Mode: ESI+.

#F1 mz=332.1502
mz: 105.034, int: 277 <C7H5O+ benzoyl>
mz: 149.060, int: 999 <C9H9O2+ (*CCOC(=O)c1ccccc1)>
mz: 150.065, int: 101
Assignment: Best structure, with high confidence: Diethylene glycol dibenzoate, O=C(OCCOCCOC(=O)c1ccccc1)c1ccccc1 (C18H18O5, [M+NH4]+). Retention 105 s.
Possible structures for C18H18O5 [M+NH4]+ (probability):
- Diethylene glycol dibenzoate, O=C(OCCOCCOC(=O)c1ccccc1)c1ccccc1 0.97
- something else 0.03

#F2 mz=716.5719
mz: 252.272, int: 184 <C17H34N+>
mz: 264.271, int: 999 <C18H34N+>
mz: 265.276, int: 215
mz: 282.281, int: 135 <C18H36NO+>
mz: 506.499, int: 89 <C33H64NO2+>
mz: 518.498, int: 349 <C34H64NO2+>
mz: 519.501, int: 135
mz: 536.510, int: 281 <C34H66NO3+>
mz: 537.511, int: 128
mz: 698.562, int: 109 <C40H76NO8+>
Assignment: C40H78NO9+; most likely C40H77NO9 as [M+H]+. No structure assigned. Likely class: Sphingolipids. Retention 585 s.

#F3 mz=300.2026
mz: 89.060, int: 466 <C4H9O2+ (*CCOCCO)>
mz: 105.035, int: 45 <C7H5O+>
mz: 122.037, int: 85
mz: 133.086, int: 266 <C6H13O3+ (*CCOCCOCCO)>
mz: 137.061, int: 999 <C8H9O2+>
mz: 138.061, int: 50
mz: 177.113, int: 73
mz: 215.021, int: 51
Assignment: Best structure, with high confidence: Hexaethylene glycol, OCCOCCOCCOCCOCCOCCO (C12H26O7, [M+NH4]+). Likely class: Organooxygen compounds. Retention 124 s.
Possible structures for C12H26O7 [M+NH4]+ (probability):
- Hexaethylene glycol, OCCOCCOCCOCCOCCOCCO 0.95
- something else 0.05

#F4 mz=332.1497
mz: 105.034, int: 220 <C7H5O+ benzoyl>
mz: 149.060, int: 999 <C9H9O2+ (*CCOC(=O)c1ccccc1)>
mz: 150.063, int: 120
Assignment: Best structure, with high confidence: Diethylene glycol dibenzoate, O=C(OCCOCCOC(=O)c1ccccc1)c1ccccc1 (C18H18O5, [M+NH4]+). Retention 5 s.
Possible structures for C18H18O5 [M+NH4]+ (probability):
- Diethylene glycol dibenzoate, O=C(OCCOCCOC(=O)c1ccccc1)c1ccccc1 0.97
- something else 0.03

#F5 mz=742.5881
mz: 233.228, int: 62 <C17H29+>
mz: 250.254, int: 121 <C17H32N+>
mz: 262.255, int: 999 <C18H32N+>
mz: 263.257, int: 201
mz: 280.265, int: 106 <C18H34NO+>
mz: 544.514, int: 264 <C36H66NO2+>
mz: 545.517, int: 108
mz: 562.523, int: 211 <C36H68NO3+>
mz: 563.527, int: 65
mz: 724.570, int: 75
Assignment: C42H80NO9+; most likely C42H79NO9 as [M+H]+. No structure assigned. Retention 604 s.

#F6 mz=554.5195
mz: 252.271, int: 140 <C17H34N+>
mz: 264.271, int: 999 <C18H34N+>
mz: 265.273, int: 156
mz: 282.282, int: 282 <C18H36NO+>
mz: 283.282, int: 51
mz: 536.508, int: 52 <C34H66NO3+>
mz: 551.372, int: 138
mz: 551.710, int: 179
mz: 552.044, int: 98
Assignment: C34H68NO4+; most likely C34H67NO4 as [M+H]+. No structure assigned. Retention 594 s.

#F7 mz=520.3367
mz: 87.045, int: 57 <C4H7O2+>
mz: 89.061, int: 774 <C4H9O2+ (*CCOCCO)>
mz: 133.087, int: 999 <C6H13O3+ (*CCOCCOCCO)>
mz: 134.091, int: 80
mz: 177.114, int: 362 <C8H17O4+ (*CCOCCOCCOCCO)>
mz: 221.141, int: 67 <C10H21O5+ (*CCOCCOCCOCCOCCO)>
mz: 503.310, int: 164 <C22H47O12+>
Assignment: Level 2: undecaethylene glycol | C22H46O12 | [M+NH4]+ | OCCOCCOCCOCCOCCOCCOCCOCCOCCOCCOCCO. Retention 193 s.

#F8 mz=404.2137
mz: 93.072, int: 204 <C7H9+>
mz: 105.072, int: 999 <C8H9+>
mz: 106.075, int: 63
mz: 111.046, int: 96 <C6H7O2+>
mz: 119.052, int: 42 <C8H7O+>
mz: 121.067, int: 761 <C8H9O+>
mz: 122.070, int: 77
mz: 129.057, int: 100 <C6H9O3+>
mz: 147.068, int: 58 <C6H11O4+>
mz: 166.041, int: 42
Assignment: C22H30NO6+; most likely C22H26O6 as [M+NH4]+. No structure assigned. Retention 320 s.
Possible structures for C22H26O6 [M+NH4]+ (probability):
- Cc1ccc(C2OC3COC(c4ccc(C)cc4)OC3C(C(O)CO)O2)cc1 0.47
- Cc1ccc(C2OCC(C(O)C(O)C3COC(c4ccc(C)cc4)O3)O2)cc1 0.09
- Cc1ccccc1C1OC2COC(c3ccccc3C)OC2C(C(O)CO)O1 0.04
- Cc1ccc(C2OCC(C3OC(c4ccc(C)cc4)OC3C(O)CO)O2)cc1 0.03
- something else 0.37

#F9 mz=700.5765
mz: 252.271, int: 106 <C17H34N+>
mz: 264.271, int: 999 <C18H34N+>
mz: 265.274, int: 193
mz: 282.282, int: 141 <C18H36NO+>
mz: 502.502, int: 59 <C34H64NO+>
mz: 520.512, int: 154 <C34H66NO2+>
mz: 521.515, int: 58
mz: 682.565, int: 61 <C40H76NO7+>
Assignment: Head-group and chain ions give hexosylceramide: HexCer 18:1;O2/16:0, C40H77NO8, [M+H]+. Retention 598 s.

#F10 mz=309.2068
mz: 105.034, int: 75 <C7H5O+>
mz: 123.042, int: 53
mz: 149.061, int: 53 <C9H9O2+>
mz: 151.111, int: 41
mz: 165.092, int: 999 <C10H13O2+>
mz: 166.096, int: 102
mz: 179.109, int: 130 <C11H15O2+>
mz: 193.123, int: 386 <C12H17O2+>
mz: 194.125, int: 50
mz: 263.200, int: 92 <C17H27O2+>
Assignment: C18H29O4+; most likely C18H28O4 as [M+H]+. No structure assigned. Retention 387 s.

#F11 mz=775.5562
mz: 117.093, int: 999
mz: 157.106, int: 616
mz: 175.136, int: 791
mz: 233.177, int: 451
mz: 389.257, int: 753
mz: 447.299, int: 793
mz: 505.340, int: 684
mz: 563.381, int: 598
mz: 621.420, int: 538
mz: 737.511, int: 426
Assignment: No confident match or formula. Retention 577 s.

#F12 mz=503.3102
mz: 87.044, int: 79 <C4H7O2+>
mz: 89.061, int: 999 <C4H9O2+ (*CCOCCO)>
mz: 90.064, int: 54
mz: 131.070, int: 48 <C6H11O3+>
mz: 133.087, int: 943 <C6H13O3+ (*CCOCCOCCO)>
mz: 134.091, int: 78
mz: 177.114, int: 301 <C8H17O4+ (*CCOCCOCCOCCO)>
Assignment: [M+H]+ of undecaethylene glycol (C22H46O12); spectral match. OCCOCCOCCOCCOCCOCCOCCOCCOCCOCCOCCO Co-elutes with F7, which gives this ion as a fragment: possibly formed in the source. Retention 193 s.

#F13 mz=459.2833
mz: 87.045, int: 68 <C4H7O2+>
mz: 89.061, int: 999 <C4H9O2+ (*CCOCCO)>
mz: 133.087, int: 759 <C6H13O3+ (*CCOCCOCCO)>
mz: 134.091, int: 65
mz: 177.114, int: 200 <C8H17O4+ (*CCOCCOCCOCCO)>
Assignment: Best structure, with high confidence: decaethylene glycol, OCCOCCOCCOCCOCCOCCOCCOCCOCCOCCO (C20H42O11, [M+H]+). Retention 186 s.
Possible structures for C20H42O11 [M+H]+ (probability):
- decaethylene glycol, OCCOCCOCCOCCOCCOCCOCCOCCOCCOCCO 0.91
- something else 0.09

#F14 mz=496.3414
mz: 86.097, int: 48 <C5H12N+>
mz: 104.107, int: 259 <C5H14NO+>
mz: 125.000, int: 85 <C2H6O4P+>
mz: 184.074, int: 999 <C5H15NO4P+>
mz: 185.078, int: 65
mz: 313.276, int: 46 <C19H37O3+>
mz: 496.342, int: 161 <precursor>
Assignment: lysophosphatidylcholine; LPC 16:0; C24H50NO7P; [M+H]+. Retention 391 s.

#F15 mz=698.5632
mz: 252.271, int: 276 <C17H34N+>
mz: 264.271, int: 999 <C18H34N+>
mz: 265.275, int: 131
mz: 282.283, int: 115 <C18H36NO+>
mz: 506.496, int: 104 <C33H64NO2+>
mz: 518.498, int: 239 <C34H64NO2+>
mz: 519.497, int: 94 <C38H63+>
mz: 520.506, int: 62
mz: 622.030, int: 56
mz: 698.568, int: 95 <precursor>
Assignment: [M+H]+ of HexCer 18:1;O2/16:1, C40H75NO8 (rule-based lipid annotation). Retention 587 s.

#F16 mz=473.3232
mz: 106.053, int: 104
mz: 249.071, int: 185
mz: 305.134, int: 511 <C17H22O3P+>
mz: 306.135, int: 118
mz: 337.108, int: 51
mz: 361.133, int: 42
mz: 361.195, int: 999 <C21H30O3P+>
mz: 362.200, int: 222
mz: 417.262, int: 329 <C25H38O3P+>
mz: 418.260, int: 87
Assignment: C29H46O3P+; most likely C29H45O3P as [M+H]+. No structure assigned. Retention 559 s.
Possible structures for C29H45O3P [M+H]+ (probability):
- CC(C)(C)c1ccc(OP(C)(=O)Oc2ccc(C(C)(C)C)cc2C(C)(C)C)c(C(C)(C)C)c1 0.25
- bis(2,4-ditert-butylphenyl) methyl phosphite, COP(Oc1ccc(C(C)(C)C)cc1C(C)(C)C)Oc1ccc(C(C)(C)C)cc1C(C)(C)C 0.14
- Cc1cc(C(C)(C)C)c(OP(O)Oc2ccc(C(C)(C)C)cc2C(C)(C)C)c(C(C)(C)C)c1 0.11
- something else 0.50

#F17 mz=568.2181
mz: 105.034, int: 118 <C7H5O+>
mz: 149.060, int: 999 <C9H9O2+>
mz: 150.064, int: 91
mz: 193.086, int: 108 <C11H13O3+>
mz: 233.079, int: 60
mz: 381.097, int: 54 <C21H17O7+>
Assignment: C30H34NO10+; most likely C30H30O10 as [M+NH4]+. No structure assigned. Retention 403 s.
Possible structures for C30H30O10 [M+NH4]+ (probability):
- O=C(OCCOCCOC(=O)c1ccccc1C(=O)OCCOCCOC(=O)c1ccccc1)c1ccccc1 (in silico) 0.19
- something else 0.81

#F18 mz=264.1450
mz: 87.033, int: 148
mz: 128.107, int: 71 <C7H14NO+>
mz: 131.058, int: 248
mz: 144.065, int: 69 <C6H10NO3+>
mz: 182.119, int: 203 <C10H16NO2+>
mz: 200.129, int: 999 <C10H18NO3+>
mz: 201.131, int: 102
mz: 218.143, int: 68 <C10H20NO4+>
mz: 228.125, int: 166 <C11H18NO4+>
mz: 246.133, int: 121
Assignment: C11H22NO6+; most likely C11H21NO6 as [M+H]+. No structure assigned. Retention 24 s.
Possible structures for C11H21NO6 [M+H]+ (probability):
- CC(C)CC(NCC(=O)C(O)C(O)CO)C(=O)O 0.19
- CC(C)CC(NCC1(O)OCC(O)C1O)C(=O)O (in silico) 0.16
- something else 0.65

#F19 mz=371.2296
mz: 87.045, int: 46 <C4H7O2+>
mz: 89.060, int: 999 <C4H9O2+ (*CCOCCO)>
mz: 90.064, int: 44
mz: 133.086, int: 559 <C6H13O3+ (*CCOCCOCCO)>
mz: 177.114, int: 114 <C8H17O4+ (*CCOCCOCCOCCO)>
Assignment: Best structure, with high confidence: Octaethylene glycol, OCCOCCOCCOCCOCCOCCOCCOCCO (C16H34O9, [M+H]+). Retention 170 s.
Possible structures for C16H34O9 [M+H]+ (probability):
- Octaethylene glycol, OCCOCCOCCOCCOCCOCCOCCOCCO 0.92
- something else 0.08

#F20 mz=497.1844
mz: 157.088, int: 12 <C8H13O3+>
mz: 233.082, int: 257
mz: 234.086, int: 20
mz: 261.113, int: 41
mz: 305.104, int: 15
mz: 381.100, int: 276 <C19H18NaO7+>
mz: 382.103, int: 63
mz: 383.103, int: 13
mz: 497.184, int: 999 <precursor>
Assignment: C25H30NaO9+; most likely C25H30O9 as [M+Na]+. No structure assigned. Retention 340 s.

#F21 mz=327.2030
mz: 89.060, int: 999 <C4H9O2+ (*CCOCCO)>
mz: 90.063, int: 64
mz: 133.087, int: 603 <C6H13O3+ (*CCOCCOCCO)>
mz: 177.113, int: 120 <C8H17O4+ (*CCOCCOCCOCCO)>
mz: 325.163, int: 67
mz: 327.200, int: 65
Assignment: Best structure, with high confidence: heptaethylene glycol, OCCOCCOCCOCCOCCOCCOCCO (C14H30O8, [M+H]+). Likely class: Organooxygen compounds. Retention 157 s.
Possible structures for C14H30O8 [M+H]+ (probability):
- heptaethylene glycol, OCCOCCOCCOCCOCCOCCOCCO 0.96
- something else 0.04

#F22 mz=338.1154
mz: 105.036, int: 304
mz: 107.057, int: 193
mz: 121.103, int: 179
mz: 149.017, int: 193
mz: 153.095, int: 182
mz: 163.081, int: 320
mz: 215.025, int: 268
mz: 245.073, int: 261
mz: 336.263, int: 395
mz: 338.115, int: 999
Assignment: Unknown. Retention 292 s.

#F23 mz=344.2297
mz: 89.060, int: 999 <C4H9O2+ (*CCOCCO)>
mz: 90.064, int: 52
mz: 105.034, int: 196 <C7H5O+>
mz: 133.087, int: 802 <C6H13O3+ (*CCOCCOCCO)>
mz: 134.090, int: 53
mz: 163.077, int: 152 <C10H11O2+>
mz: 177.112, int: 234 <C8H17O4+ (*CCOCCOCCOCCO)>
mz: 283.178, int: 41 <C12H27O7+ (*OCCOCCOCCOCCOCCOCCO)>
mz: 327.204, int: 103 <C14H31O8+>
Assignment: Best structure, with high confidence: heptaethylene glycol, OCCOCCOCCOCCOCCOCCOCCO (C14H30O8, [M+NH4]+). Retention 157 s.
Possible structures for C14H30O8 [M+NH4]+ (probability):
- heptaethylene glycol, OCCOCCOCCOCCOCCOCCOCCO 0.94
- something else 0.06

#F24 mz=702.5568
mz: 238.257, int: 185 <C16H32N+>
mz: 250.255, int: 999 <C17H32N+>
mz: 251.258, int: 203
mz: 264.271, int: 233 <C18H34N+>
mz: 268.267, int: 164 <C17H34NO+>
mz: 365.138, int: 125
mz: 492.484, int: 121 <C32H62NO2+>
mz: 504.482, int: 371 <C33H62NO2+>
mz: 505.485, int: 122
mz: 522.492, int: 240 <C33H64NO3+>
Assignment: C39H76NO9+; most likely C39H75NO9 as [M+H]+. No structure assigned. Retention 571 s.

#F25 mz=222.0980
mz: 84.046, int: 182 <C4H6NO+>
mz: 96.045, int: 255 <C5H6NO+>
mz: 97.029, int: 118 <C5H5O2+>
mz: 98.062, int: 185 <C5H8NO+>
mz: 109.030, int: 132 <C6H5O2+>
mz: 126.056, int: 338 <C6H8NO2+>
mz: 131.001, int: 96
mz: 138.055, int: 999 <C7H8NO2+>
mz: 144.066, int: 453 <C6H10NO3+>
mz: 149.013, int: 131
Assignment: C8H16NO6+; most likely C8H15NO6 as [M+H]+. No structure assigned. Likely class: Organooxygen compounds. Retention 19 s.
Possible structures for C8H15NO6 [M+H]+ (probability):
- N-acetylglucosamine, CC(=O)NC1C(O)OC(CO)C(O)C1O 0.37
- N-Acetyl-D-Mannosamine, CC(=O)NC(C=O)C(O)C(O)C(O)CO 0.11
- CC(=O)NC(C(=O)C(O)CO)C(O)CO 0.04
- something else 0.48

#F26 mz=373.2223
mz: 89.062, int: 961
mz: 109.104, int: 754 <C8H13+>
mz: 133.087, int: 978
mz: 135.119, int: 999 <C10H15+>
mz: 149.061, int: 626
mz: 151.150, int: 300 <C11H19+>
mz: 175.150, int: 540 <C13H19+>
mz: 177.114, int: 336
mz: 193.162, int: 613 <C13H21O+>
mz: 211.172, int: 835 <C13H23O2+>
Assignment: [M+H]+ of C19H32O7; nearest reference C1C(=O)CC(C)(C)C(CCC(C)OC2OC(CO)C(O)C(O)C2O)=C1C, or a close isomer. Retention 216 s.

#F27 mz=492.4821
mz: 224.238, int: 99 <C15H30N+>
mz: 236.239, int: 740 <C16H30N+>
mz: 237.243, int: 107
mz: 252.272, int: 155 <C17H34N+>
mz: 254.250, int: 147 <C16H32NO+>
mz: 264.271, int: 999 <C18H34N+>
mz: 265.274, int: 228
mz: 282.282, int: 128 <C18H36NO+>
mz: 336.802, int: 83
mz: 381.802, int: 61
Assignment: [M+H-H2O]+ of Cer 32:1;O2, C32H63NO3 (rule-based lipid annotation). Only the total of carbons and double bonds is known. Retention 616 s.

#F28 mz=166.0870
mz: 79.055, int: 57 <C6H7+ (*c1ccccc1)>
mz: 84.960, int: 57
mz: 91.055, int: 70 <C7H7+ benzyl/tropylium>
mz: 93.071, int: 70 <C7H9+ (*Cc1ccccc1)>
mz: 95.051, int: 54 <C6H7O+>
mz: 103.055, int: 681 <C8H7+>
mz: 104.056, int: 51
mz: 105.045, int: 96
mz: 120.081, int: 999 <C8H10N+ phenylalanine immonium>
mz: 121.083, int: 117
Assignment: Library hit: Phenylalanine; C9H11NO2; [M+H]+; NC(Cc1ccccc1)C(=O)O. Retention 32 s.

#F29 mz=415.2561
mz: 87.044, int: 56 <C4H7O2+>
mz: 89.060, int: 999 <C4H9O2+>
mz: 90.064, int: 43
mz: 107.070, int: 40 <C4H11O3+>
mz: 133.087, int: 856 <C6H13O3+>
mz: 134.091, int: 61
mz: 177.113, int: 226 <C8H17O4+>
Assignment: C18H38O10, [M+H]+: Nonaethylene glycol or an isomer (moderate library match). O(CCOCCO)CCOCCOCCOCCOCCOCCOCCO. Retention 178 s.

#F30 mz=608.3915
mz: 89.061, int: 512 <C4H9O2+ (*CCOCCO)>
mz: 131.072, int: 57 <C6H11O3+>
mz: 133.088, int: 999 <C6H13O3+ (*CCOCCOCCO)>
mz: 134.091, int: 72
mz: 177.115, int: 430 <C8H17O4+ (*CCOCCOCCOCCO)>
mz: 221.141, int: 104 <C10H21O5+ (*CCOCCOCCOCCOCCO)>
mz: 267.160, int: 287 <C15H23O4+>
mz: 591.365, int: 233 <C26H55O14+>
mz: 592.369, int: 78
mz: 608.392, int: 86 <precursor>
Assignment: Best structure, with high confidence: HO-PEG13-OH, OCCOCCOCCOCCOCCOCCOCCOCCOCCOCCOCCOCCOCCO (C26H54O14, [M+NH4]+). Retention 203 s.
Possible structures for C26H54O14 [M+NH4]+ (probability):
- HO-PEG13-OH, OCCOCCOCCOCCOCCOCCOCCOCCOCCOCCOCCOCCOCCO 0.92
- something else 0.08

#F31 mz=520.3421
mz: 104.108, int: 201 <C5H14NO+>
mz: 125.001, int: 87 <C2H6O4P+>
mz: 149.061, int: 103 <C9H9O2+>
mz: 153.092, int: 60 <C9H13O2+>
mz: 163.078, int: 163 <C10H11O2+>
mz: 184.075, int: 999 <C5H15NO4P+>
mz: 185.078, int: 84
mz: 305.101, int: 85
mz: 517.316, int: 62
mz: 520.343, int: 243 <precursor>
Assignment: Lipid: LPC 18:2 (C26H50NO7P, [M+H]+). Double-bond position and branching are not determined. Retention 381 s.

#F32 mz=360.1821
mz: 105.034, int: 702 <C7H5O+>
mz: 153.052, int: 45
mz: 163.076, int: 999 <C10H11O2+>
mz: 164.078, int: 65
mz: 181.050, int: 395 <C9H9O4+>
Assignment: The ion is C20H26NO5+. Retention 109 s.

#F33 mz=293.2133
mz: 81.035, int: 97 <C5H5O+>
mz: 95.050, int: 195 <C6H7O+>
mz: 95.087, int: 128 <C7H11+>
mz: 131.087, int: 86 <C10H11+>
mz: 149.096, int: 124 <C10H13O+>
mz: 151.093, int: 93
mz: 151.113, int: 999 <C10H15O+>
mz: 165.131, int: 166
mz: 215.026, int: 110
mz: 293.211, int: 419 <precursor>
Assignment: The ion is C18H29O3+. Retention 377 s.
Possible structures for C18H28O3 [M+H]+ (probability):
- CCCCCc1ccc(C=CCCCCCCC(=O)O)o1 (in silico) 0.12
- something else 0.88

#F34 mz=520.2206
mz: 99.045, int: 42 <C5H7O2+>
mz: 105.034, int: 94 <C7H5O+>
mz: 149.061, int: 999 <C9H9O2+>
mz: 150.064, int: 123
mz: 184.075, int: 79
mz: 193.087, int: 85 <C11H13O3+>
Assignment: C26H34NO10+; most likely C26H30O10 as [M+NH4]+. No structure assigned. Retention 372 s.
Possible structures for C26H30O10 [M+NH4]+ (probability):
- O=C(CCC(=O)OCCOCCOC(=O)c1ccccc1)OCCOCCOC(=O)c1ccccc1 (in silico) 0.23
- something else 0.77

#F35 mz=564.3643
mz: 89.061, int: 579 <C4H9O2+ (*CCOCCO)>
mz: 133.087, int: 999 <C6H13O3+ (*CCOCCOCCO)>
mz: 134.091, int: 74
mz: 175.099, int: 44 <C8H15O4+>
mz: 177.114, int: 437 <C8H17O4+ (*CCOCCOCCOCCO)>
mz: 178.117, int: 41
mz: 221.141, int: 86 <C10H21O5+ (*CCOCCOCCOCCOCCO)>
mz: 547.337, int: 224 <C24H51O13+>
mz: 548.341, int: 68
mz: 564.364, int: 47 <precursor>
Assignment: C24H50O13, seen as [M+NH4]+. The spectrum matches dodecaethylene glycol, OCCOCCOCCOCCOCCOCCOCCOCCOCCOCCOCCOCCO (MSI level 2). Retention 198 s.

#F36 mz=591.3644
mz: 87.046, int: 75 <C4H7O2+>
mz: 89.061, int: 699 <C4H9O2+ (*CCOCCO)>
mz: 126.023, int: 45
mz: 133.088, int: 999 <C6H13O3+ (*CCOCCOCCO)>
mz: 134.092, int: 83
mz: 175.100, int: 59
mz: 177.115, int: 304 <C8H17O4+ (*CCOCCOCCOCCO)>
mz: 221.140, int: 50 <C10H21O5+ (*CCOCCOCCOCCOCCO)>
mz: 267.160, int: 57
Assignment: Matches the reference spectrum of HO-PEG13-OH. Formula C26H54O14, ion [M+H]+, structure OCCOCCOCCOCCOCCOCCOCCOCCOCCOCCOCCOCCOCCO. Possibly an in-source product of F30. Retention 203 s.

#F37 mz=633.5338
mz: 141.129, int: 156 <C9H17O+>
mz: 149.061, int: 157 <C9H9O2+>
mz: 155.145, int: 208 <C10H19O+>
mz: 245.229, int: 247 <C18H29+>
mz: 253.254, int: 194 <C17H33O+>
mz: 263.239, int: 287 <C18H31O+>
mz: 279.235, int: 377 <C18H31O2+>
mz: 281.250, int: 750 <C18H33O2+>
mz: 299.260, int: 999 <C18H35O3+>
mz: 300.265, int: 185
Assignment: The ion is C36H73O8+. Retention 374 s.

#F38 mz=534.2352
mz: 105.034, int: 72 <C7H5O+>
mz: 149.061, int: 999 <C9H9O2+>
mz: 150.064, int: 110
mz: 193.087, int: 83 <C11H13O3+>
Assignment: C27H36NO10+; most likely C27H32O10 as [M+NH4]+. No structure assigned. Retention 387 s.
Possible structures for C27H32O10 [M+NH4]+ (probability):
- O=C(CCCC(=O)OCCOCCOC(=O)c1ccccc1)OCCOCCOC(=O)c1ccccc1 (in silico) 0.17
- CC(CC(=O)OCCOCCOC(=O)c1ccccc1)C(=O)OCCOCCOC(=O)c1ccccc1 (in silico) 0.03
- something else 0.80

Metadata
Sample origin: Homo sapiens
MS platform: maXis
Preparation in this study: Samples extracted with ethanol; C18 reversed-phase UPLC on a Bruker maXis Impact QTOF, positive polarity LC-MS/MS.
Method: C18 RP-UPLC maXis Impact positive mode
Material: feces
Clinical group: healthy late preterm infant
